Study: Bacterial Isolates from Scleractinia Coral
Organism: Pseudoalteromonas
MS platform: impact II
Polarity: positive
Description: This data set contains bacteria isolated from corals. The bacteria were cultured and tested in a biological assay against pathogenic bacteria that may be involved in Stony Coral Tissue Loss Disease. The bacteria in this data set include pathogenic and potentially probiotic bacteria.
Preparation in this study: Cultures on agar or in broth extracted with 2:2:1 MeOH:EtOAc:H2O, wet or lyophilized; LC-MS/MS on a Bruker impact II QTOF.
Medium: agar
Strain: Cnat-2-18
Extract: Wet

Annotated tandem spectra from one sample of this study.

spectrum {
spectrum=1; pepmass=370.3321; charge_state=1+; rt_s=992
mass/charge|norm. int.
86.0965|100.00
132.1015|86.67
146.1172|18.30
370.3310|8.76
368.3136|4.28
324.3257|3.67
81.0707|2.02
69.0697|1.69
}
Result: Ion C22H44NO3+, likely [M+H]+ of C22H43NO3; structure open. Class: Carboxylic acids and derivatives. Estimated probability 0.98.
Chance of each structure for C22H43NO3 [M+H]+: 30% Leu-C16:0, CCCCCCCCCCCCCCCC(=O)NC(CC(C)C)C(=O)O | 9% N-Palmitoyl isoleucine, CCCCCCCCCCCCCCCC(=O)NC(C(=O)O)C(C)CC | 61% not listed
Annotated peaks: m/z 86.0965 C5H12N+ | m/z 132.1015 C6H14NO2+ | m/z 146.1172 C7H16NO2+ | m/z 370.3310 precursor

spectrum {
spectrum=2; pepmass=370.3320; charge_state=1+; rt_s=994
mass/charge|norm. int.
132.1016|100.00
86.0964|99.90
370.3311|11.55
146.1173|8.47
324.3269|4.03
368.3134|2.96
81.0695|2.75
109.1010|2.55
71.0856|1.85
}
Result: Ion C22H44NO3+, likely [M+H]+ of C22H43NO3; structure open. Class: Carboxylic acids and derivatives. Estimated probability 0.99.
Chance of each structure for C22H43NO3 [M+H]+: 30% Leu-C16:0, CCCCCCCCCCCCCCCC(=O)NC(CC(C)C)C(=O)O | 9% N-Palmitoyl isoleucine, CCCCCCCCCCCCCCCC(=O)NC(C(=O)O)C(C)CC | 61% not listed
Annotated peaks: m/z 86.0964 C5H12N+ | m/z 132.1016 C6H14NO2+ | m/z 146.1173 C7H16NO2+ | m/z 324.3269 C21H42NO+ (CH2O2 lost) | m/z 370.3311 precursor

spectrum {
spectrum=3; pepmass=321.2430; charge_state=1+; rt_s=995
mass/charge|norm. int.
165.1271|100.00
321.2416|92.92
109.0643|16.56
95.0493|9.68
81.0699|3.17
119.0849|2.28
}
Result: Ion formula C20H33O3+; adduct and structure open. Estimated probability 0.99.
Chance of each structure for C20H32O3 [M+H]+: 48% methyl (E)-9-(3-methyl-5-pentylfuran-2-yl)non-8-enoate, CCCCCc1cc(C)c(C=CCCCCCCC(=O)OC)o1 | 6% 6-Oxocativic acid, CC1=CC(=O)C2C(C)(C)CCCC2(C)C1CCC(C)CC(=O)O | 46% not listed
Annotated peaks: m/z 95.0493 C6H7O+ | m/z 109.0643 C7H9O+ | m/z 165.1271 C11H17O+ | m/z 321.2416 precursor

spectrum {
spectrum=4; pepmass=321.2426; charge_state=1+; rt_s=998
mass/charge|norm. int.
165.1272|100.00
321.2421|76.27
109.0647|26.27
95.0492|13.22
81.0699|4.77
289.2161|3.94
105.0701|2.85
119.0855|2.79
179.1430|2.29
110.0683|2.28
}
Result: Ion formula C20H33O3+; adduct and structure open. Estimated probability 0.99.
Annotated peaks: m/z 81.0699 C6H9+ | m/z 95.0492 C6H7O+ | m/z 109.0647 C7H9O+ | m/z 165.1272 C11H17O+ | m/z 321.2421 precursor

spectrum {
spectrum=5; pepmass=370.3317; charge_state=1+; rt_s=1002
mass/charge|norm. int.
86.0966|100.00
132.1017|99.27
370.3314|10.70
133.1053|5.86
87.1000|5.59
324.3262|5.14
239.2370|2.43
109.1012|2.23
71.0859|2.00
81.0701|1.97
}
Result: Level 3: related to the [M+H]+ ion of a known compound, CCCCCCCCCCCCCCCCC(=O)NC(CC(C)C)C(=O)O, with -CH2 (-14.0157 Da). 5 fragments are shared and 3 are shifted. So [M+H]+ of C22H43NO3. Reads as one CH2 fewer (demethylated form or lower homolog).
Annotated peaks: m/z 71.0859 C5H11+ | m/z 81.0701 C6H9+ | m/z 86.0966 C5H12N+ | m/z 109.1012 C8H13+ | m/z 132.1017 C6H14NO2+ | m/z 239.2370 C16H31O+ | m/z 370.3314 precursor

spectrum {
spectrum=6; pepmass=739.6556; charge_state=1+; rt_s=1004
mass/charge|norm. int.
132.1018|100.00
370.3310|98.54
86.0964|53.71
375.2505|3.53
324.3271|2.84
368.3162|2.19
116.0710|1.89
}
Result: Ion formula C44H87N2O6+; adduct and structure open. Class: Carboxylic acids and derivatives. Estimated probability 0.99.
Annotated peaks: m/z 86.0964 C5H12N+ | m/z 132.1018 C6H14NO2+ | m/z 370.3310 C22H44NO3+

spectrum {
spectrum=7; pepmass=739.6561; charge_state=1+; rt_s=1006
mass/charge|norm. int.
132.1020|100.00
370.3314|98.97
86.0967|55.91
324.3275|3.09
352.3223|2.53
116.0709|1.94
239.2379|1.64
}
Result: Ion formula C44H87N2O6+; adduct and structure open. Class: Carboxylic acids and derivatives. Estimated probability 0.99.
Annotated peaks: m/z 86.0967 C5H12N+ | m/z 132.1020 C6H14NO2+ | m/z 370.3314 C22H44NO3+

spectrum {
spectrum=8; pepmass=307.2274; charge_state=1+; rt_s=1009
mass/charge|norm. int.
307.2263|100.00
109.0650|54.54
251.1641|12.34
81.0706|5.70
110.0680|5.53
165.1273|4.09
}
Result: Ion formula C19H31O3+; adduct and structure open. Estimated probability 0.99.
Annotated peaks: m/z 81.0706 C6H9+ | m/z 109.0650 C7H9O+ | m/z 165.1273 C11H17O+ | m/z 251.1641 C15H23O3+ (C4H8 lost) | m/z 307.2263 precursor

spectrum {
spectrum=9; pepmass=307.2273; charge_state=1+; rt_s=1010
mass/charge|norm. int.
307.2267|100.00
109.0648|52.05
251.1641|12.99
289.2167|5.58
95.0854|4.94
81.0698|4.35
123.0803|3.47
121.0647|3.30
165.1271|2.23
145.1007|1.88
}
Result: Ion formula C19H31O3+; adduct and structure open. Estimated probability 1.00.
Annotated peaks: m/z 81.0698 C6H9+ | m/z 95.0854 C7H11+ | m/z 109.0648 C7H9O+ | m/z 121.0647 C8H9O+ | m/z 123.0803 C8H11O+ | m/z 165.1271 C11H17O+ | m/z 251.1641 C15H23O3+ (C4H8 lost) | m/z 289.2167 C19H29O2+ (H2O lost) | m/z 307.2267 precursor

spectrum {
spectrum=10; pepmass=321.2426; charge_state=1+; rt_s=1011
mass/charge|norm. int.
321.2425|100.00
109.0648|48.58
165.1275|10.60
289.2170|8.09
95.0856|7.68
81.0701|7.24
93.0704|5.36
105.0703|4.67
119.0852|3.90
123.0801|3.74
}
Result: Ion formula C20H33O3+; adduct and structure open. Estimated probability 1.00.
Annotated peaks: m/z 81.0701 C6H9+ | m/z 93.0704 C7H9+ | m/z 95.0856 C7H11+ | m/z 105.0703 C8H9+ | m/z 109.0648 C7H9O+ | m/z 119.0852 C9H11+ | m/z 123.0801 C8H11O+ | m/z 165.1275 C11H17O+ | m/z 289.2170 C19H29O2+ (CH4O lost) | m/z 321.2425 precursor

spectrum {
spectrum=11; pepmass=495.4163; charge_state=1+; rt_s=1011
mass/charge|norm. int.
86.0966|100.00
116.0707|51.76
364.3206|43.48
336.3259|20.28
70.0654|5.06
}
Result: Ion C29H55N2O4+, likely [M+H]+ of C29H54N2O4; structure open. Class: Carboxylic acids and derivatives. Estimated probability 0.99.
Annotated peaks: m/z 70.0654 C4H8N+ | m/z 86.0966 C5H12N+ | m/z 116.0707 C5H10NO2+ | m/z 336.3259 C22H42NO+ | m/z 364.3206 C23H42NO2+

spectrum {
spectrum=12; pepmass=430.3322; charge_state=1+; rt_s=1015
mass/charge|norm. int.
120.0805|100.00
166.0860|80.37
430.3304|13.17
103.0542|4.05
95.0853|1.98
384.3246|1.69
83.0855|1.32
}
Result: Ion C27H44NO3+, likely [M+H]+ of C27H43NO3; structure open. Class: Carboxylic acids and derivatives. Estimated probability 0.99.
Annotated peaks: m/z 103.0542 C8H7+ | m/z 120.0805 C8H10N+ | m/z 166.0860 C9H12NO2+ | m/z 430.3304 precursor

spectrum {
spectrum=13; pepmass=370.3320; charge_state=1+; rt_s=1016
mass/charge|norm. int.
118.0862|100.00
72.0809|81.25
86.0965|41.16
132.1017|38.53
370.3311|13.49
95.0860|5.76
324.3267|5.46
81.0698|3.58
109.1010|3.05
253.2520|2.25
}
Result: Ion C22H44NO3+, likely [M+H]+ of C22H43NO3; structure open. Class: Carboxylic acids and derivatives. Estimated probability 0.99.
Chance of each structure for C22H43NO3 [M+H]+: 43% 2-(heptadecanoylamino)pentanoic acid, CCCCCCCCCCCCCCCCC(=O)NC(CCC)C(=O)O | 57% not listed
Annotated peaks: m/z 72.0809 C4H10N+ | m/z 86.0965 C5H12N+ | m/z 95.0860 C7H11+ | m/z 118.0862 C5H12NO2+ | m/z 132.1017 C6H14NO2+ | m/z 324.3267 C21H42NO+ (CH2O2 lost) | m/z 370.3311 precursor

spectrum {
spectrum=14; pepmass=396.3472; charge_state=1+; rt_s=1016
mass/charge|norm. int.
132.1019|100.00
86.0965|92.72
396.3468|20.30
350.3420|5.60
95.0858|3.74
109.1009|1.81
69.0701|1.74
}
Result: Ion C24H46NO3+, likely [M+H]+ of C24H45NO3; structure open. Class: Carboxylic acids and derivatives. Estimated probability 0.97.
Annotated peaks: m/z 86.0965 C5H12N+ | m/z 132.1019 C6H14NO2+ | m/z 350.3420 C23H44NO+ (CH2O2 lost) | m/z 396.3468 precursor

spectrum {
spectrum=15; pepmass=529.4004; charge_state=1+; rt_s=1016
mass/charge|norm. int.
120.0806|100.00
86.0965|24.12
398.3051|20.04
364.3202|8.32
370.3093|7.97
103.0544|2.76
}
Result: Ion formula C32H53N2O4+; adduct and structure open. Class: Carboxylic acids and derivatives. Estimated probability 1.00.
Annotated peaks: m/z 86.0965 C5H12N+ | m/z 120.0806 C8H10N+ | m/z 364.3202 C23H42NO2+ | m/z 370.3093 C25H40NO+ | m/z 398.3051 C26H40NO2+

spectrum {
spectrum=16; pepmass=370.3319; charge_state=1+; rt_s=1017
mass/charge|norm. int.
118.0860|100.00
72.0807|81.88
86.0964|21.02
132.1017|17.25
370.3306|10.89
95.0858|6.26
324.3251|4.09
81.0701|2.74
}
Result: Ion C22H44NO3+, likely [M+H]+ of C22H43NO3; structure open. Class: Carboxylic acids and derivatives. Estimated probability 0.99.
Chance of each structure for C22H43NO3 [M+H]+: 43% 2-(heptadecanoylamino)pentanoic acid, CCCCCCCCCCCCCCCCC(=O)NC(CCC)C(=O)O | 57% not listed
Annotated peaks: m/z 72.0807 C4H10N+ | m/z 86.0964 C5H12N+ | m/z 95.0858 C7H11+ | m/z 118.0860 C5H12NO2+ | m/z 132.1017 C6H14NO2+ | m/z 324.3251 C21H42NO+ (CH2O2 lost) | m/z 370.3306 precursor

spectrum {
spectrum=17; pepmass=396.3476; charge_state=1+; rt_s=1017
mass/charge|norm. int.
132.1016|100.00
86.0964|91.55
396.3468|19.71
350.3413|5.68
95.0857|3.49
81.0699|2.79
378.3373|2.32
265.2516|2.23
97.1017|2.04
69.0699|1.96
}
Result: Ion formula C24H46NO3+; adduct and structure open. Class: Carboxylic acids and derivatives. Estimated probability 1.00.
Annotated peaks: m/z 86.0964 C5H12N+ | m/z 132.1016 C6H14NO2+ | m/z 350.3413 C23H44NO+ (CH2O2 lost) | m/z 396.3468 precursor

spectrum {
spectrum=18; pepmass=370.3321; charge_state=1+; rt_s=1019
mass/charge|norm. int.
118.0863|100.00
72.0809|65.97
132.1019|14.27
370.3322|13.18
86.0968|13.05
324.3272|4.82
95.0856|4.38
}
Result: Ion C22H44NO3+, likely [M+H]+ of C22H43NO3; structure open. Class: Carboxylic acids and derivatives. Estimated probability 0.99.
Chance of each structure for C22H43NO3 [M+H]+: 43% 2-(heptadecanoylamino)pentanoic acid, CCCCCCCCCCCCCCCCC(=O)NC(CCC)C(=O)O | 57% not listed
Annotated peaks: m/z 72.0809 C4H10N+ | m/z 86.0968 C5H12N+ | m/z 95.0856 C7H11+ | m/z 118.0863 C5H12NO2+ | m/z 132.1019 C6H14NO2+ | m/z 324.3272 C21H42NO+ (CH2O2 lost) | m/z 370.3322 precursor

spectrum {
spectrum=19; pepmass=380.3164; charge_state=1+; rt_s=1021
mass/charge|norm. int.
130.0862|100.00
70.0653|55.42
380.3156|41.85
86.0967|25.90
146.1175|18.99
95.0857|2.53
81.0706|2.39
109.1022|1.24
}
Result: Ion C23H42NO3+, likely [M+H]+ of C23H41NO3; structure open. Class: Carboxylic acids and derivatives. Estimated probability 0.95.
Annotated peaks: m/z 70.0653 C4H8N+ | m/z 86.0967 C5H12N+ | m/z 130.0862 C6H12NO2+ | m/z 146.1175 C7H16NO2+ | m/z 380.3156 precursor

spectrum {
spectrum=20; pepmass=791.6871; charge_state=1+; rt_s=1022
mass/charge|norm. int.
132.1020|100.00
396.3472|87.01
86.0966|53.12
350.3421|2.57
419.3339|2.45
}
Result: Ion formula C48H91N2O6+; adduct and structure open. Class: Carboxylic acids and derivatives. Estimated probability 0.98.
Annotated peaks: m/z 86.0966 C5H12N+ | m/z 132.1020 C6H14NO2+ | m/z 396.3472 C24H46NO3+

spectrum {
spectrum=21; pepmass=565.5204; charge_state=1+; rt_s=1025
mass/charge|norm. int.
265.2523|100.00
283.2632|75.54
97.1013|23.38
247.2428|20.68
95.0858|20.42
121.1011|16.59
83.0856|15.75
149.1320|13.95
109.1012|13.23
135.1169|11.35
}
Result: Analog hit: DG 36:2 | [M+H]+ | delta -56.0262 | -C3H4O. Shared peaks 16, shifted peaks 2. Ion C36H69O4+, neutral C36H68O4. The formula is firmer than the structure.
Annotated peaks: m/z 83.0856 C6H11+ | m/z 95.0858 C7H11+ | m/z 97.1013 C7H13+ | m/z 109.1012 C8H13+ | m/z 121.1011 C9H13+ | m/z 135.1169 C10H15+ | m/z 149.1320 C11H17+ | m/z 247.2428 C18H31+ | m/z 265.2523 C18H33O+ | m/z 283.2632 C18H35O2+

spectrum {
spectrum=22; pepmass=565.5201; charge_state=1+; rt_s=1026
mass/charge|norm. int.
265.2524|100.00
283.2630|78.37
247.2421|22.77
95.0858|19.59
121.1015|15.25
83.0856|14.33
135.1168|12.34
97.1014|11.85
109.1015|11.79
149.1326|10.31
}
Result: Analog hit: DG 36:2 | [M+H]+ | delta -56.0262 | -C3H4O. (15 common, 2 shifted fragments) That gives C36H68O4 ([M+H]+). The link is tentative.
Annotated peaks: m/z 83.0856 C6H11+ | m/z 95.0858 C7H11+ | m/z 97.1014 C7H13+ | m/z 109.1015 C8H13+ | m/z 121.1015 C9H13+ | m/z 135.1168 C10H15+ | m/z 149.1326 C11H17+ | m/z 247.2421 C18H31+ | m/z 265.2524 C18H33O+ | m/z 283.2630 C18H35O2+

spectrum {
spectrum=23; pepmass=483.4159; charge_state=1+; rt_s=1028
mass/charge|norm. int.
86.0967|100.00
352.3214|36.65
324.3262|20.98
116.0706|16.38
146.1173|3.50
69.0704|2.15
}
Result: Ion C28H55N2O4+, likely [M+H]+ of C28H54N2O4; structure open. Class: Carboxylic acids and derivatives. Estimated probability 0.97.
Annotated peaks: m/z 86.0967 C5H12N+ | m/z 116.0706 C5H10NO2+ | m/z 324.3262 C21H42NO+ | m/z 352.3214 C22H42NO2+

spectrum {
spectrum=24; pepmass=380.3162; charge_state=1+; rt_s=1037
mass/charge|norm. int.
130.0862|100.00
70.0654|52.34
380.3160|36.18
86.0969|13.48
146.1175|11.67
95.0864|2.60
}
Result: Ion C23H42NO3+, likely [M+H]+ of C23H41NO3; structure open. Class: Carboxylic acids and derivatives. Estimated probability 0.96.
Annotated peaks: m/z 70.0654 C4H8N+ | m/z 86.0969 C5H12N+ | m/z 130.0862 C6H12NO2+ | m/z 146.1175 C7H16NO2+ | m/z 380.3160 precursor

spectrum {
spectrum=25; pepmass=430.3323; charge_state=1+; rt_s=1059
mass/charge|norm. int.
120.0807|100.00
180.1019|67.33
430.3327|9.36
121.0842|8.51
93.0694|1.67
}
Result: Ion formula C27H44NO3+; adduct and structure open. Estimated probability 1.00.
Annotated peaks: m/z 120.0807 C8H10N+ | m/z 180.1019 C10H14NO2+ | m/z 430.3327 precursor

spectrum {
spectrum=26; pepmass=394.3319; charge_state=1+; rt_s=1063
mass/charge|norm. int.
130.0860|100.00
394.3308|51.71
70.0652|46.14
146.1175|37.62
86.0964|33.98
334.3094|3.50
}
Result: Ion C24H44NO3+, likely [M+H]+ of C24H43NO3; structure open. Estimated probability 0.85.
Chance of each structure for C24H43NO3 [M+H]+: 42% methyl (2S)-1-octadec-9-enoylpyrrolidine-2-carboxylate, CCCCCCCCC=CCCCCCCCC(=O)N1CCCC1C(=O)OC | 58% not listed
Annotated peaks: m/z 70.0652 C4H8N+ | m/z 86.0964 C5H12N+ | m/z 130.0860 C6H12NO2+ | m/z 146.1175 C7H16NO2+ | m/z 394.3308 precursor

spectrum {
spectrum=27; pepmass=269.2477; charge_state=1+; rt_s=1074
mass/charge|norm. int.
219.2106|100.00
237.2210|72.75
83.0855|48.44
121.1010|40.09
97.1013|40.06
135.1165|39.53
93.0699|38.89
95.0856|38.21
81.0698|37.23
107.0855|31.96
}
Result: Ion formula C17H33O2+; adduct and structure open. Class: Fatty Acyls. Possibly formed in the source. Estimated probability 1.00.
Annotated peaks: m/z 81.0698 C6H9+ | m/z 83.0855 C6H11+ | m/z 93.0699 C7H9+ | m/z 95.0856 C7H11+ | m/z 97.1013 C7H13+ | m/z 107.0855 C8H11+ | m/z 121.1010 C9H13+ | m/z 135.1165 C10H15+ | m/z 219.2106 C16H27+ (CH6O2 lost) | m/z 237.2210 C16H29O+ (CH4O lost)

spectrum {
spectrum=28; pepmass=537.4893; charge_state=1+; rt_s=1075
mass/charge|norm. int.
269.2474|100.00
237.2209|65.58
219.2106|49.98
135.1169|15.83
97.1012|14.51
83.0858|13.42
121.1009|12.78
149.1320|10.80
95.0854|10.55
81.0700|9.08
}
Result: Ion formula C34H65O4+; adduct and structure open. Class: Fatty Acyls. Estimated probability 0.99.
Annotated peaks: m/z 81.0700 C6H9+ | m/z 83.0858 C6H11+ | m/z 95.0854 C7H11+ | m/z 97.1012 C7H13+ | m/z 121.1009 C9H13+ | m/z 135.1169 C10H15+ | m/z 149.1320 C11H17+ | m/z 219.2106 C16H27+ | m/z 237.2209 C16H29O+ | m/z 269.2474 C17H33O2+

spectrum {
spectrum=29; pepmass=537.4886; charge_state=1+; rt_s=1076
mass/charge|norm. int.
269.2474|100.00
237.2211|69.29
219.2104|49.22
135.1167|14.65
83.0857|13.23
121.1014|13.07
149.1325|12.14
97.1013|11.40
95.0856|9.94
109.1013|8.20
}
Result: Ion formula C34H65O4+; adduct and structure open. Class: Fatty Acyls. Estimated probability 0.99.
Annotated peaks: m/z 83.0857 C6H11+ | m/z 95.0856 C7H11+ | m/z 97.1013 C7H13+ | m/z 109.1013 C8H13+ | m/z 121.1014 C9H13+ | m/z 135.1167 C10H15+ | m/z 149.1325 C11H17+ | m/z 219.2104 C16H27+ | m/z 237.2211 C16H29O+ | m/z 269.2474 C17H33O2+

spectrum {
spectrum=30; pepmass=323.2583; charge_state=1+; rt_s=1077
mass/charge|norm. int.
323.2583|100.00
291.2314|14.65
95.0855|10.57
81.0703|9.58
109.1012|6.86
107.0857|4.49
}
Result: Ion formula C20H35O3+; adduct and structure open. Estimated probability 0.99.
Annotated peaks: m/z 81.0703 C6H9+ | m/z 95.0855 C7H11+ | m/z 107.0857 C8H11+ | m/z 109.1012 C8H13+ | m/z 291.2314 C19H31O2+ (CH4O lost) | m/z 323.2583 precursor

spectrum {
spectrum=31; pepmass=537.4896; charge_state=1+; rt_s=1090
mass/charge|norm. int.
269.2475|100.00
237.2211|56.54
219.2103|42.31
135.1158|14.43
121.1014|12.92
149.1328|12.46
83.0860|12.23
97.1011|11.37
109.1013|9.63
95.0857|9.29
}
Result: Ion formula C34H65O4+; adduct and structure open. Class: Fatty Acyls. Estimated probability 0.99.
Annotated peaks: m/z 83.0860 C6H11+ | m/z 95.0857 C7H11+ | m/z 97.1011 C7H13+ | m/z 109.1013 C8H13+ | m/z 121.1014 C9H13+ | m/z 149.1328 C11H17+ | m/z 219.2103 C16H27+ | m/z 237.2211 C16H29O+ | m/z 269.2475 C17H33O2+

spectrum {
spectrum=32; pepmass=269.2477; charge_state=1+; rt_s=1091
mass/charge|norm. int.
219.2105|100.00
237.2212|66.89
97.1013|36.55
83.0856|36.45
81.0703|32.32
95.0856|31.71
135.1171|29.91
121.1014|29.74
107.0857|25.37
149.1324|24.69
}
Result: Ion formula C17H33O2+; adduct and structure open. Class: Fatty Acyls. Possibly formed in the source. Estimated probability 1.00.
Annotated peaks: m/z 81.0703 C6H9+ | m/z 83.0856 C6H11+ | m/z 95.0856 C7H11+ | m/z 97.1013 C7H13+ | m/z 107.0857 C8H11+ | m/z 121.1014 C9H13+ | m/z 135.1171 C10H15+ | m/z 219.2105 C16H27+ (CH6O2 lost) | m/z 237.2212 C16H29O+ (CH4O lost)

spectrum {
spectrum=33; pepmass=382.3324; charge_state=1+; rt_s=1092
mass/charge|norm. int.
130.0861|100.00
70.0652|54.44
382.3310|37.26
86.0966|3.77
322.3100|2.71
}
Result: Ion C23H44NO3+, likely [M+H]+ of C23H43NO3; structure open. Estimated probability 0.97.
Annotated peaks: m/z 70.0652 C4H8N+ | m/z 130.0861 C6H12NO2+ | m/z 382.3310 precursor

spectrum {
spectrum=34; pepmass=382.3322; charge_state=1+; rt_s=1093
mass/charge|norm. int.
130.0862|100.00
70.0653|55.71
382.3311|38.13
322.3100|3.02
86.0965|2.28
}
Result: Ion C23H44NO3+, likely [M+H]+ of C23H43NO3; structure open. Estimated probability 0.97.
Annotated peaks: m/z 70.0653 C4H8N+ | m/z 130.0862 C6H12NO2+ | m/z 382.3311 precursor

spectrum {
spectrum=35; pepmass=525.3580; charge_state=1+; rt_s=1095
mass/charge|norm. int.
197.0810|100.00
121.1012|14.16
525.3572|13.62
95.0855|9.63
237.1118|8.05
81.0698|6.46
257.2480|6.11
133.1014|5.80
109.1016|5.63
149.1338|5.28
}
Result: Best ion formula, uncertain: C33H49O5+. This ion alone may not settle the call. Estimated probability 0.80.
Annotated peaks: m/z 81.0698 C6H9+ | m/z 95.0855 C7H11+ | m/z 109.1016 C8H13+ | m/z 121.1012 C9H13+ | m/z 133.1014 C10H13+ | m/z 197.0810 C10H13O4+ | m/z 237.1118 C13H17O4+ | m/z 257.2480 C16H33O2+ | m/z 525.3572 precursor

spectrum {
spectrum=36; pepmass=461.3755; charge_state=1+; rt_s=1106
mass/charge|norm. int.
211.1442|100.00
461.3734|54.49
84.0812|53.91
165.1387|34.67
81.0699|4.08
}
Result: Ion formula C28H49N2O3+; adduct and structure open. Estimated probability 0.96.
Annotated peaks: m/z 81.0699 C6H9+ | m/z 84.0812 C5H10N+ | m/z 165.1387 C10H17N2+ | m/z 211.1442 C11H19N2O2+ | m/z 461.3734 precursor

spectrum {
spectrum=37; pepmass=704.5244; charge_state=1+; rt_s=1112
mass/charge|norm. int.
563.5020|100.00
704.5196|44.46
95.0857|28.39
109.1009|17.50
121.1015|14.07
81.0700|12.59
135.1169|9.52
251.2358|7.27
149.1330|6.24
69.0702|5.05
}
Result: [M+H]+ of PE 33:1, C38H74NO8P (rule-based lipid annotation).
Annotated peaks: m/z 69.0702 C5H9+ | m/z 81.0700 C6H9+ | m/z 95.0857 C7H11+ | m/z 109.1009 C8H13+ | m/z 121.1015 C9H13+ | m/z 135.1169 C10H15+ | m/z 149.1330 C11H17+ | m/z 251.2358 C17H31O+ | m/z 563.5020 C36H67O4+ | m/z 704.5196 precursor

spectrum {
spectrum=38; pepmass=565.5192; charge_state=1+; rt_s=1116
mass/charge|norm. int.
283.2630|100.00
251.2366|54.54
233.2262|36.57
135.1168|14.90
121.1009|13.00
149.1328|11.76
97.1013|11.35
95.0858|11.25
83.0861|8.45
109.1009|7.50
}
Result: Ion formula C36H69O4+; adduct and structure open. Class: Fatty Acyls. Estimated probability 1.00.
Annotated peaks: m/z 83.0861 C6H11+ | m/z 95.0858 C7H11+ | m/z 97.1013 C7H13+ | m/z 109.1009 C8H13+ | m/z 121.1009 C9H13+ | m/z 135.1168 C10H15+ | m/z 149.1328 C11H17+ | m/z 233.2262 C17H29+ | m/z 251.2366 C17H31O+ | m/z 283.2630 C18H35O2+
